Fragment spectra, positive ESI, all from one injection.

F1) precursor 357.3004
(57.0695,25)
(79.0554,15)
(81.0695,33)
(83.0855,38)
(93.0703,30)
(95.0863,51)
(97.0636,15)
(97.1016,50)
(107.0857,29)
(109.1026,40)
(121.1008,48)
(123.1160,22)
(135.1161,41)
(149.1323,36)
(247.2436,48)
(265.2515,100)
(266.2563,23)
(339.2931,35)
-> Tentative: MG 18:1 (C21H40O4, [M+H]+). tR 9.9 min.
Peak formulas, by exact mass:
57.0695: C4H9+
81.0695: C6H9+
83.0855: C6H11+
93.0703: C7H9+
95.0863: C7H11+
97.1016: C7H13+
107.0857: C8H11+
121.1008: C9H13+
123.1160: C9H15+
135.1161: C10H15+
149.1323: C11H17+
265.2515: C18H33O+ loss of C3H8O3

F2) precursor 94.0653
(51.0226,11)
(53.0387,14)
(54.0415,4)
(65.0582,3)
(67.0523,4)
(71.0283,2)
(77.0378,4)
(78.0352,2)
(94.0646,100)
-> Composition C6H8N+; not identified further. tR 9.5 min.
Peak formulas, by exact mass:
51.0226: C4H3+ loss of C2H5N
53.0387: C4H5+ loss of C2H3N
77.0378: C6H5+ loss of NH3
94.0646: C6H8N+ (precursor)

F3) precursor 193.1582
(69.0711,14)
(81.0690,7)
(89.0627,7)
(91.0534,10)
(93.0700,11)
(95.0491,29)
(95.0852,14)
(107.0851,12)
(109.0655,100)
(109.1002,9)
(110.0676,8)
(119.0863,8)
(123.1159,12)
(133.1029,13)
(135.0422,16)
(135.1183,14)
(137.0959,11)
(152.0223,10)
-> Composition C13H21O+; not identified further. tR 9.5 min.
Peak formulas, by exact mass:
81.0690: C6H9+
91.0534: C7H7+
93.0700: C7H9+
95.0491: C6H7O+ loss of C7H14
95.0852: C7H11+ loss of C6H10O
107.0851: C8H11+ loss of C5H10O
109.0655: C7H9O+ loss of C6H12
109.1002: C8H13+ loss of C5H8O
119.0863: C9H11+ loss of C4H10O
123.1159: C9H15+ loss of C4H6O
137.0959: C9H13O+ loss of C4H8
Possible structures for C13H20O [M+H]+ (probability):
Cycloionone, CC1=CC=C2C(C)(C)CCCC2(C)O1 (24%)
4-(2,2,6-trimethylcyclohexylidene)but-3-en-2-one, CC(=O)C=C=C1C(C)CCCC1(C)C (9%)
.beta.-Pinene, 3-(acetylmethyl)-, C=C1C(CC(C)=O)CC2CC1C2(C)C (8%)
3-[(E)-but-1-enyl]-2,4,4-trimethylcyclohex-2-en-1-one, CCC=CC1=C(C)C(=O)CCC1(C)C (in silico) (3%)
other (56%)

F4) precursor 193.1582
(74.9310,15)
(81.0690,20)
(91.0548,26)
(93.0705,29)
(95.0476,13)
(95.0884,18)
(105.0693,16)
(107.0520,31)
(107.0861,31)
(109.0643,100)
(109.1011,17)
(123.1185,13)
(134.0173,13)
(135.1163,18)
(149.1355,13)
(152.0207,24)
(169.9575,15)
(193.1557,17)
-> Composition C13H21O+; not identified further. tR 9.4 min.
Peak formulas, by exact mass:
81.0690: C6H9+
91.0548: C7H7+
93.0705: C7H9+
105.0693: C8H9+ loss of C5H12O
107.0861: C8H11+ loss of C5H10O
109.0643: C7H9O+ loss of C6H12
109.1011: C8H13+ loss of C5H8O
135.1163: C10H15+ loss of C3H6O
Possible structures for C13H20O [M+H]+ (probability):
Damascone, CC=CC(=O)C1=C(C)CCCC1(C)C (24%)
Cycloionone, CC1=CC=C2C(C)(C)CCCC2(C)O1 (10%)
other (66%)

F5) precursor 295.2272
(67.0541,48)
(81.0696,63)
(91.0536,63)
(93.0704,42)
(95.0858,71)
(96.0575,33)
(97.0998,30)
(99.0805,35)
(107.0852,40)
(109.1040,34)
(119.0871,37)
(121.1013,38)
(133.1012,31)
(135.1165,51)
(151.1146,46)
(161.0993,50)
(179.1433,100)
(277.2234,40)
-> Composition C18H31O3+; not identified further. tR 9.7 min.
Peak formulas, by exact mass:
67.0541: C5H7+
81.0696: C6H9+
91.0536: C7H7+
93.0704: C7H9+
95.0858: C7H11+
99.0805: C6H11O+
107.0852: C8H11+
121.1013: C9H13+
133.1012: C10H13+
135.1165: C10H15+
179.1433: C12H19O+

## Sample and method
Organism or sample type: Dictyotales
MS platform: UHPLC-ESI-MS qTof
Study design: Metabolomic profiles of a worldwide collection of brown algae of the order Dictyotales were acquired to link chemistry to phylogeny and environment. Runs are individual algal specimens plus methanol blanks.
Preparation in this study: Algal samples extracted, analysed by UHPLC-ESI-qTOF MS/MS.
Title: Dictyotales metabolomes and phylogeny project
